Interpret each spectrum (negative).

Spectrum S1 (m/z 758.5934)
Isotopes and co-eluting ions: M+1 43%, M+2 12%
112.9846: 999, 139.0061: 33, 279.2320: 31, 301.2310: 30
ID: Composition C44H81NNaO7-; not identified further. Another ion of the same compound would help confirm this. It comes off at 12.3 min. CE 25.
Peak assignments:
112.9846 C2H2NaO4-

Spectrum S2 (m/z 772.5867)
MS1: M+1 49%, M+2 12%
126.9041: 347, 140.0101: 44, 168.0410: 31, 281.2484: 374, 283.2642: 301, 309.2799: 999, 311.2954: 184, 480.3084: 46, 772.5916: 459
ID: C43H83NO8P-; most likely C43H84NO8P as [M-H]-. No structure assigned. It comes off at 12.3 min. CE 25.
Peak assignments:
772.5916 precursor
480.3084 C23H47NO7P-
311.2954 C20H39O2-
309.2799 C20H37O2-
283.2642 C18H35O2-
281.2484 C18H33O2-

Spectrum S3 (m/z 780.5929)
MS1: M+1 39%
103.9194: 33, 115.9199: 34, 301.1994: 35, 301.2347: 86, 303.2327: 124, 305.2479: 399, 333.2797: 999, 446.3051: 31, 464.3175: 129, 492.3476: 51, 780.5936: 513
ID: C45H83NO7P-; most likely C45H84NO7P as [M-H]-. No structure assigned. Likely class: Glycerophospholipids. It comes off at 12.3 min. CE 25.
Peak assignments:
780.5936 precursor
333.2797 C22H37O2-
305.2479 C20H33O2-
303.2327 C20H31O2-

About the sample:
Species: Mus musculus
MS platform: Thermo Q Exactive Plus Orbitrap
Method: negative mode, reversed phase C18
Material: liver
Treatment: 24 h fasting, no NAC
Genotype: wild type
Sample: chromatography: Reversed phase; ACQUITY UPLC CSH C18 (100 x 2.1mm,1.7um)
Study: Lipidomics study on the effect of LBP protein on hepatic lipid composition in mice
